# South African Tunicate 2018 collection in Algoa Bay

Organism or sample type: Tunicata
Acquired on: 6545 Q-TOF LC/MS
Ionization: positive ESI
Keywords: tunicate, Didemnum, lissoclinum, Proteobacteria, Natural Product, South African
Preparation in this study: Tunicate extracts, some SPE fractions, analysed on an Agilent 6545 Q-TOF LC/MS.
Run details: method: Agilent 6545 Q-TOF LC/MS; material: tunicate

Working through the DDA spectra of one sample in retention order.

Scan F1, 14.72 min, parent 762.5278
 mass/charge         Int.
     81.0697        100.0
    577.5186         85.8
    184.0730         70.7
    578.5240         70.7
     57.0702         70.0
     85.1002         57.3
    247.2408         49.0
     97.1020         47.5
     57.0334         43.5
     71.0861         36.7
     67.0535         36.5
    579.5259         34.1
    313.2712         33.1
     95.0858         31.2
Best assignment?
phosphatidylserine; PS 34:1; C40H76NO10P; [M+H]+.
Peak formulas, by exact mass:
57.0334 C3H5O+
57.0702 C4H9+
67.0535 C5H7+
71.0861 C5H11+
81.0697 C6H9+
85.1002 C6H13+
95.0858 C7H11+
97.1020 C7H13+
247.2408 C18H31+
577.5186 C37H69O4+
578.5240 C33H73NO4P+

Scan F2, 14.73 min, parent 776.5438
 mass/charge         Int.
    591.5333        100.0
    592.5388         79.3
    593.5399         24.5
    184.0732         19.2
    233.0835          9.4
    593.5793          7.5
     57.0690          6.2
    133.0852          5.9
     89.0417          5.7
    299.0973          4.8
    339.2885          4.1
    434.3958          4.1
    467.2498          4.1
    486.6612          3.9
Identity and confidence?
phosphatidylserine; PS 35:1; C41H78NO10P; [M+H]+.
Peak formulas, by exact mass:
57.0690 C4H9+
339.2885 C21H39O3+
591.5333 C38H71O4+

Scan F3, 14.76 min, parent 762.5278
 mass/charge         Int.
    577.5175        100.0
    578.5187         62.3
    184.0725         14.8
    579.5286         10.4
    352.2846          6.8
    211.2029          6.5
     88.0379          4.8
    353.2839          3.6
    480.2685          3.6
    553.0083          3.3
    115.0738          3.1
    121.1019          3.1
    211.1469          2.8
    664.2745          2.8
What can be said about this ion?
Lipid: PS 34:1 (C40H76NO10P, [M+H]+).
Peak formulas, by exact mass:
352.2846 C21H38NO3+
577.5175 C37H69O4+

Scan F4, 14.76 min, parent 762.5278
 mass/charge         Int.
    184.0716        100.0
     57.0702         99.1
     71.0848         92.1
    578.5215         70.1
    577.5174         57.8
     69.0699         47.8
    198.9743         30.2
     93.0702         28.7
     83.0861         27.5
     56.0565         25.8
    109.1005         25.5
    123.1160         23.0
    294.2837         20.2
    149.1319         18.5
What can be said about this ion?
Fragments are those of a phosphatidylserine. Mass fits PS 34:1, C40H76NO10P, as [M+H]+. Sum composition; the individual chains are not resolved.
Peak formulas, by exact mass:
57.0702 C4H9+
69.0699 C5H9+
71.0848 C5H11+
83.0861 C6H11+
93.0702 C7H9+
109.1005 C8H13+
123.1160 C9H15+
149.1319 C11H17+
577.5174 C37H69O4+

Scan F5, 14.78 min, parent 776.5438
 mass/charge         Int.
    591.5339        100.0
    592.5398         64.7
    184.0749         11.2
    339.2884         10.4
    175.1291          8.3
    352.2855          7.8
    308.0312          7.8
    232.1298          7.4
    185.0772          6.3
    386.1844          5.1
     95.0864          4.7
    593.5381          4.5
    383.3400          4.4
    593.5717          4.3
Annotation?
Fragments are those of a phosphatidylserine. Mass fits PS 35:1, C41H78NO10P, as [M+H]+.
Peak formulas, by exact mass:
95.0864 C7H11+
339.2884 C21H39O3+
352.2855 C21H38NO3+
591.5339 C38H71O4+
592.5398 C34H75NO4P+

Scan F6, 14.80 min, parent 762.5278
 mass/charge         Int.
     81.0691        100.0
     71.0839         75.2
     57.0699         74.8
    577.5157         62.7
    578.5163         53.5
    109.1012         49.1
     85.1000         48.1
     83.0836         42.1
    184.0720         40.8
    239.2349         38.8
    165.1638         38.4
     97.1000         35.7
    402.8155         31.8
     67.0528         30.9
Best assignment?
phosphatidylserine; PS 34:1; C40H76NO10P; [M+H]+.
Peak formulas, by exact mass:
57.0699 C4H9+
81.0691 C6H9+
109.1012 C8H13+
165.1638 C12H21+
577.5157 C37H69O4+
578.5163 C36H68NO4+

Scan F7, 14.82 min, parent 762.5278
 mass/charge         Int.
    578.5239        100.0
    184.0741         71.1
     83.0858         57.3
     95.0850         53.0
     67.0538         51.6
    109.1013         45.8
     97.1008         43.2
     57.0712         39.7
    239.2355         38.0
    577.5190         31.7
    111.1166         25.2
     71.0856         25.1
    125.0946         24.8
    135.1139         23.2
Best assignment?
Level 3: PS 34:1 | C40H76NO10P | [M+H]+.
Peak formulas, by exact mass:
67.0538 C5H7+
71.0856 C5H11+
83.0858 C6H11+
95.0850 C7H11+
97.1008 C7H13+
109.1013 C8H13+
111.1166 C8H15+
239.2355 C16H31O+
577.5190 C37H69O4+
578.5239 C33H73NO4P+

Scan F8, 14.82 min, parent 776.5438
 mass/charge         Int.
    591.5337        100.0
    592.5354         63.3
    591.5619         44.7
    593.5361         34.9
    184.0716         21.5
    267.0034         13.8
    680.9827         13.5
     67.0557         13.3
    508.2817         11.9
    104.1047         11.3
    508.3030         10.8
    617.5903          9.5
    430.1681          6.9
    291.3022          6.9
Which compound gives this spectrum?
Lipid: PS 35:1 (C41H78NO10P, [M+H]+).
Peak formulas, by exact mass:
508.3030 C24H47NO8P+
591.5337 C38H71O4+

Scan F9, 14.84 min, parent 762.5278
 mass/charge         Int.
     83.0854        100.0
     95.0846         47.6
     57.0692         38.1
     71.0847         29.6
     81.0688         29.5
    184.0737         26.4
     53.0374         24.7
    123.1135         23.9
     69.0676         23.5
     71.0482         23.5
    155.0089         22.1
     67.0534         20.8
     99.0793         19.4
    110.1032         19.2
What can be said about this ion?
Composition C40H77NO10P+; not identified further. Estimated probability 0.98.
Peak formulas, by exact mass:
57.0692 C4H9+
67.0534 C5H7+
71.0482 C4H7O+
71.0847 C5H11+
83.0854 C6H11+
95.0846 C7H11+
184.0737 C5H15NO4P+

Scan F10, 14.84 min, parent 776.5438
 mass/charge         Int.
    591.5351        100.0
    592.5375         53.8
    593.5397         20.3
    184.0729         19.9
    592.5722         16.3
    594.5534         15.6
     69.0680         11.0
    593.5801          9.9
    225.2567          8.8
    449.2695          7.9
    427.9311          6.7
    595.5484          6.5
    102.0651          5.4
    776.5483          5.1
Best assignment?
[M+H]+ of PS 35:1, C41H78NO10P (rule-based lipid annotation).
Peak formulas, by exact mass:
225.2567 C16H33+
591.5351 C38H71O4+
776.5483 C41H79NO10P+ precursor

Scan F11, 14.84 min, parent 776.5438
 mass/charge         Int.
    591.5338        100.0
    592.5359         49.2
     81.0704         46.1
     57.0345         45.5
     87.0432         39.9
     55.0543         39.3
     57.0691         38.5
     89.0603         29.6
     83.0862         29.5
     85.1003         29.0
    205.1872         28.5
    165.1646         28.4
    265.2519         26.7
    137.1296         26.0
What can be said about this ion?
[M+H]+ of PS 35:1, C41H78NO10P (rule-based lipid annotation).
Peak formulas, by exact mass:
55.0543 C4H7+
57.0691 C4H9+
81.0704 C6H9+
83.0862 C6H11+
85.1003 C6H13+
87.0432 C4H7O2+
165.1646 C12H21+
265.2519 C18H33O+
591.5338 C38H71O4+

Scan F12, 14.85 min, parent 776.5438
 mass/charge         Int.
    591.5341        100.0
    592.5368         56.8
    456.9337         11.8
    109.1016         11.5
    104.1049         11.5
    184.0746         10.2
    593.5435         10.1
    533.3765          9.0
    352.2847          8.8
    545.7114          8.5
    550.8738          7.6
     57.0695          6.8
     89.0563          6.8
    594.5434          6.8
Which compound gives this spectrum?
PS 35:1, C41H78NO10P, [M+H]+; phosphatidylserine by its class-specific fragments.
Peak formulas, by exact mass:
57.0695 C4H9+
109.1016 C8H13+
352.2847 C21H38NO3+
591.5341 C38H71O4+
594.5434 C37H72NO4+

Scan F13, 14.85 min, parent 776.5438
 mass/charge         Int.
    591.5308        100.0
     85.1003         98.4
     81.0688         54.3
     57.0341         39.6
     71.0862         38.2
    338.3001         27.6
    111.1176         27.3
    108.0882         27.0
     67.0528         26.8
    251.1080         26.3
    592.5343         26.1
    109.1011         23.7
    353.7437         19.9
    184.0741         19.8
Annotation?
Level 3: PS 35:1 | C41H78NO10P | [M+H]+.
Peak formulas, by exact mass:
57.0341 C3H5O+
71.0862 C5H11+
85.1003 C6H13+
109.1011 C8H13+
111.1176 C8H15+

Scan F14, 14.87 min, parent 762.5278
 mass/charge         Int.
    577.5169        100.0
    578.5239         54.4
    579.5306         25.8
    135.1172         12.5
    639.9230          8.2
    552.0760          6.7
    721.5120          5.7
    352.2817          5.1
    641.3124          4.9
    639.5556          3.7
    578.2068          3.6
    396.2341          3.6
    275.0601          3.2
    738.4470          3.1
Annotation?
Lipid: PS 34:1 (C40H76NO10P, [M+H]+). Sum composition; the individual chains are not resolved.
Peak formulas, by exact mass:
135.1172 C10H15+
577.5169 C37H69O4+
578.5239 C33H73NO4P+

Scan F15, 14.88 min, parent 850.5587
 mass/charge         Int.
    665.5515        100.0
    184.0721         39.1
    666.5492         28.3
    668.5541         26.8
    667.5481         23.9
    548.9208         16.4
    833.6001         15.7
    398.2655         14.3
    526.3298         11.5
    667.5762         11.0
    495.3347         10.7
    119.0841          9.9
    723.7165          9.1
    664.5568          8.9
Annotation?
Lipid: PS 41:6 (C47H80NO10P, [M+H]+).
Peak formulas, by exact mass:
398.2655 C18H41NO6P+
495.3347 C31H45NO4+•
526.3298 C28H49NO6P+
665.5515 C44H73O4+
667.5481 C40H75O7+

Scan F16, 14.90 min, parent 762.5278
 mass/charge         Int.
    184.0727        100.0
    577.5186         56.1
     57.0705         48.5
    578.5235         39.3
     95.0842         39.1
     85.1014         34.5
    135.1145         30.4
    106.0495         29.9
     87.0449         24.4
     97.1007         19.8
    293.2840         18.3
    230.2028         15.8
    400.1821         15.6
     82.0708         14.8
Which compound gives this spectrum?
PS 34:1, C40H76NO10P, [M+H]+; phosphatidylserine by its class-specific fragments. Sum composition; the individual chains are not resolved.
Peak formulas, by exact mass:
57.0705 C4H9+
85.1014 C6H13+
87.0449 C4H7O2+
97.1007 C7H13+
106.0495 C3H8NO3+
293.2840 C20H37O+
577.5186 C37H69O4+
578.5235 C33H73NO4P+

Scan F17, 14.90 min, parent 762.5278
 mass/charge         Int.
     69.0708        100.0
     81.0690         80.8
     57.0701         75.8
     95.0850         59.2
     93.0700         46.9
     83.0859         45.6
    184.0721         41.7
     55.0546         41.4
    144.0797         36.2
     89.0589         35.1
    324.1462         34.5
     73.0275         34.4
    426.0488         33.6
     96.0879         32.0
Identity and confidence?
Composition C40H77NO10P+; not identified further. Likely class: Glycerophospholipids. Estimated probability 0.96.
Peak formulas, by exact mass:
55.0546 C4H7+
57.0701 C4H9+
69.0708 C5H9+
73.0275 C3H5O2+
81.0690 C6H9+
83.0859 C6H11+
93.0700 C7H9+
95.0850 C7H11+
184.0721 C9H12O4+•

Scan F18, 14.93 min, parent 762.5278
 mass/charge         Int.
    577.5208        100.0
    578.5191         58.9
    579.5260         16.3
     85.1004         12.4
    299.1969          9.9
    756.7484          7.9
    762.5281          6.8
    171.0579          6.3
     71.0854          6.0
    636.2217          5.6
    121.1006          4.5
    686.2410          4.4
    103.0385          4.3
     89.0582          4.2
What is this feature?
Lipid: PS 34:1 (C40H76NO10P, [M+H]+).
Peak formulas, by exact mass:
71.0854 C5H11+
85.1004 C6H13+
103.0385 C4H7O3+
121.1006 C9H13+
299.1969 C13H32O5P+
577.5208 C37H69O4+
762.5281 C40H77NO10P+ precursor

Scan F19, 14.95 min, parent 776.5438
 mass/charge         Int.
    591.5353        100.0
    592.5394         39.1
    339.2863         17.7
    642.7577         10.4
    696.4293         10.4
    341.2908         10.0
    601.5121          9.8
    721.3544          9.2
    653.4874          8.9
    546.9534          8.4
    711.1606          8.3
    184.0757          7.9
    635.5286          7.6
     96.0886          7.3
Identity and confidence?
Composition C41H79NO10P+; not identified further. Likely class: Glycerophospholipids. Estimated probability 0.99.
Peak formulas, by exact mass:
184.0757 C12H10NO+
591.5353 C38H71O4+
653.4874 C38H70O6P+

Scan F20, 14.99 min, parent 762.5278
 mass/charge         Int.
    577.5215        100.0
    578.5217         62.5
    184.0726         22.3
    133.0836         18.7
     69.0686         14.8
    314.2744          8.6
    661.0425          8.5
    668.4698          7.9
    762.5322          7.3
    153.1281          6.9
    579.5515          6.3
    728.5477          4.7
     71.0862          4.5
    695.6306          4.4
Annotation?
Level 3: PS 34:1 | C40H76NO10P | [M+H]+. Only the total of carbons and double bonds is known.
Peak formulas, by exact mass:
71.0862 C5H11+
153.1281 C10H17O+
577.5215 C37H69O4+
762.5322 C40H77NO10P+ precursor

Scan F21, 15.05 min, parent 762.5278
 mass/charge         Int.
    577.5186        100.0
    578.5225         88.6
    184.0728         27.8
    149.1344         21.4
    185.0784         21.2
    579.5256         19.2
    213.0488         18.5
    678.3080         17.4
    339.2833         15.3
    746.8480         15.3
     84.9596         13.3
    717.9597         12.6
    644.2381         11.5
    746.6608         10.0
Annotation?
Lipid: PS 34:1 (C40H76NO10P, [M+H]+). Sum composition; the individual chains are not resolved.
Peak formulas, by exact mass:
577.5186 C37H69O4+

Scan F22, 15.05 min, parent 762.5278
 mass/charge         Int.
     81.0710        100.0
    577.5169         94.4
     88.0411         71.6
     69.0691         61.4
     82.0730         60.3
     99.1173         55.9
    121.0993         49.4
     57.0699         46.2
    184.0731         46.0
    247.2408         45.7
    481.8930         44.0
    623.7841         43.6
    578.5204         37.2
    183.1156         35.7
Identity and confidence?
Lipid: PS 34:1 (C40H76NO10P, [M+H]+).
Peak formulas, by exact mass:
57.0699 C4H9+
69.0691 C5H9+
99.1173 C7H15+
247.2408 C18H31+
577.5169 C37H69O4+

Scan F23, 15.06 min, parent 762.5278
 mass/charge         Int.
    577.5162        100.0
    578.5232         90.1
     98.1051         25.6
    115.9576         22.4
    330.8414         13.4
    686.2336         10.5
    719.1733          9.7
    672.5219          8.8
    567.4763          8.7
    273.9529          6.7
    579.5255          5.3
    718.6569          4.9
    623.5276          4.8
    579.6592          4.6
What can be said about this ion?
[M+H]+ of PS 34:1, C40H76NO10P (rule-based lipid annotation).
Peak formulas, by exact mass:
577.5162 C37H69O4+
623.5276 C38H71O6+

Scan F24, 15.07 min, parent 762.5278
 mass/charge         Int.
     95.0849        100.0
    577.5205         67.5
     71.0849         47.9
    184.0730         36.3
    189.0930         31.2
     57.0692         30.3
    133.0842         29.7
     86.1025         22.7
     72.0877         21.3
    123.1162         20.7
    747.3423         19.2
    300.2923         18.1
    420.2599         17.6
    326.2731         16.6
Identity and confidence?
Lipid: PS 34:1 (C40H76NO10P, [M+H]+).
Peak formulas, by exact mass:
57.0692 C4H9+
71.0849 C5H11+
95.0849 C7H11+
123.1162 C9H15+
577.5205 C37H69O4+

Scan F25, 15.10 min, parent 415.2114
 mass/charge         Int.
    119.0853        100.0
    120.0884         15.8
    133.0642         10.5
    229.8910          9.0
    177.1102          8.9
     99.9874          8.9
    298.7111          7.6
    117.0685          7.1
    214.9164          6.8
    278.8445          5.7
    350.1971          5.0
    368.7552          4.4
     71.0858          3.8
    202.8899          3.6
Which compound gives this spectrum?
Composition C24H31O6+; not identified further. Estimated probability 0.94.
Peak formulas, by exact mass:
119.0853 C9H11+
133.0642 C9H9O+

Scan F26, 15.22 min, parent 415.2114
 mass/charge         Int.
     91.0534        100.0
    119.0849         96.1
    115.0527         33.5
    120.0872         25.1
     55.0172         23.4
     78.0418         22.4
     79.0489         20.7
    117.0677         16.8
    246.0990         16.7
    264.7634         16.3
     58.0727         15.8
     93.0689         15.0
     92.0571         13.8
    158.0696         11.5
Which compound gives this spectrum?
Composition C24H31O6+; not identified further. Estimated probability 0.98.
Peak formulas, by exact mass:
55.0172 C3H3O+
91.0534 C7H7+
93.0689 C7H9+
119.0849 C9H11+

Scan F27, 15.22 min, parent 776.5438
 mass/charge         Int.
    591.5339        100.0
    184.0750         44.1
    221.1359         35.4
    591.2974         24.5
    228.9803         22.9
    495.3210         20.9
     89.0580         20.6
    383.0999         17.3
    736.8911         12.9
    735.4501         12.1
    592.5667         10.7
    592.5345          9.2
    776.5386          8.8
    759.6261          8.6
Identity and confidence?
Level 3: PS 35:1 | C41H78NO10P | [M+H]+. Only the total of carbons and double bonds is known.
Peak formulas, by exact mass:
495.3210 C27H45NO7+•
591.5339 C38H71O4+
592.5667 C38H74NO3+
776.5386 C41H79NO10P+ precursor

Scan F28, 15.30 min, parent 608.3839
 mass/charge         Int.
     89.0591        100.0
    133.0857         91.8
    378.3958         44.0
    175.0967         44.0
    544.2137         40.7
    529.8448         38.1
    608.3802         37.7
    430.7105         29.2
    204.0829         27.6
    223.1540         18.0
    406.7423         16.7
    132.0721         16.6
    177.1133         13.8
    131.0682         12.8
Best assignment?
Best structure, with high confidence: HO-PEG13-OH, OCCOCCOCCOCCOCCOCCOCCOCCOCCOCCOCCOCCOCCO (C26H54O14, [M+NH4]+). Estimated probability 1.00.
Chance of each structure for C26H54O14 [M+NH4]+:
HO-PEG13-OH, OCCOCCOCCOCCOCCOCCOCCOCCOCCOCCOCCOCCOCCO (1.00)
none of these (0.00)
Peak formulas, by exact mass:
89.0591 C4H9O2+ (piece *CCOCCO)
133.0857 C6H13O3+ (piece *CCOCCOCCO)
175.0967 C8H15O4+
223.1540 C10H23O5+ (piece *CCOCCOCCOCCOCCO)
608.3802 C26H58NO14+ precursor

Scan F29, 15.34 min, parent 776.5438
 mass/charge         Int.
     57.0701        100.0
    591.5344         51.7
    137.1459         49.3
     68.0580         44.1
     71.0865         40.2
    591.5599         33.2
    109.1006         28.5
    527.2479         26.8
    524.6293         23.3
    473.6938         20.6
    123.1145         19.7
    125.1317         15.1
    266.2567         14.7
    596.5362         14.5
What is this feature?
PS 35:1, C41H78NO10P, [M+H]+; phosphatidylserine by its class-specific fragments.
Peak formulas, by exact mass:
57.0701 C4H9+
71.0865 C5H11+
109.1006 C8H13+
125.1317 C9H17+
591.5344 C38H71O4+

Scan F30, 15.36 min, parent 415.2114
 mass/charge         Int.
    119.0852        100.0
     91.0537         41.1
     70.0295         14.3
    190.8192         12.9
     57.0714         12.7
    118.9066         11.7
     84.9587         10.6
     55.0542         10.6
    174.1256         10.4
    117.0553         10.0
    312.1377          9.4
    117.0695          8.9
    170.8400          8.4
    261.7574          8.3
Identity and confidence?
Composition C24H31O6+; not identified further. Estimated probability 0.96.
Peak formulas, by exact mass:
55.0542 C4H7+
91.0537 C7H7+
117.0553 C5H9O3+
117.0695 C9H9+
119.0852 C9H11+

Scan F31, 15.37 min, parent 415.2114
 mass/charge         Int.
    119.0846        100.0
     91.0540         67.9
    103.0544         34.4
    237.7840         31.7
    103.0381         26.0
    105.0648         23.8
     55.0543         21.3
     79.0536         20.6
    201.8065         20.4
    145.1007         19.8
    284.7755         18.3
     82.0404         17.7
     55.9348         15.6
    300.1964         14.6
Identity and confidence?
Composition C24H31O6+; not identified further. Estimated probability 0.93.
Peak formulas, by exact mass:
55.0543 C4H7+
79.0536 C6H7+
91.0540 C7H7+
103.0381 C4H7O3+
103.0544 C8H7+
119.0846 C9H11+
145.1007 C11H13+

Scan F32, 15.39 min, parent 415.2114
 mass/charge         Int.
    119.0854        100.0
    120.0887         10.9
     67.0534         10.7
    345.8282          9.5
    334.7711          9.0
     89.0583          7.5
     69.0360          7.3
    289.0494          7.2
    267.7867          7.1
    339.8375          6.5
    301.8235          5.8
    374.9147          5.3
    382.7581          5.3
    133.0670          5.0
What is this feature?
Composition C24H31O6+; not identified further. Estimated probability 0.95.
Peak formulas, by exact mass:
67.0534 C5H7+
119.0854 C9H11+

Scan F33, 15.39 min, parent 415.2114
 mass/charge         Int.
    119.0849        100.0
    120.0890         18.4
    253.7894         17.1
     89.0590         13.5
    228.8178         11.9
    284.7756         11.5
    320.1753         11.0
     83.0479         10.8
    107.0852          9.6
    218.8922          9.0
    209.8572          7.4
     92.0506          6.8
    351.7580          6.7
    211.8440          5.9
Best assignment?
Composition C24H31O6+; not identified further. Estimated probability 0.91.
Peak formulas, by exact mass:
107.0852 C8H11+
119.0849 C9H11+
320.1753 C22H24O2+•

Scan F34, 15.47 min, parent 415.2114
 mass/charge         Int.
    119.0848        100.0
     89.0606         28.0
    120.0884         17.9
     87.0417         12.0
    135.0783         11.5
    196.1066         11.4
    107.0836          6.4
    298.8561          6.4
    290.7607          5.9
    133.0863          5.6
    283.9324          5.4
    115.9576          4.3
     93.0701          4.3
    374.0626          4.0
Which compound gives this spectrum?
Composition C24H31O6+; not identified further. Estimated probability 0.93.
Peak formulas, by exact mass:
93.0701 C7H9+
119.0848 C9H11+

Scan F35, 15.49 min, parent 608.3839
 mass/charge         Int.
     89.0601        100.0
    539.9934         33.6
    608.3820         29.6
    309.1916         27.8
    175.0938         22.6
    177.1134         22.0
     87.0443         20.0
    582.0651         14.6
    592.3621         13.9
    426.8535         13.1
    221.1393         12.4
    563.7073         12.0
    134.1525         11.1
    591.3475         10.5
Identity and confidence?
Best structure, with high confidence: HO-PEG13-OH, OCCOCCOCCOCCOCCOCCOCCOCCOCCOCCOCCOCCOCCO (C26H54O14, [M+NH4]+). Estimated probability 1.00.
Chance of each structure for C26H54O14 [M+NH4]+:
HO-PEG13-OH, OCCOCCOCCOCCOCCOCCOCCOCCOCCOCCOCCOCCOCCO (1.00)
none of these (0.00)
Peak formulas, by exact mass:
87.0443 C4H7O2+
89.0601 C4H9O2+ (piece *CCOCCO)
221.1393 C10H21O5+ (piece *CCOCCOCCOCCOCCO)
309.1916 C14H29O7+ (piece *CCOCCOCCOCCOCCOCCOCCO)
608.3820 C26H58NO14+ precursor
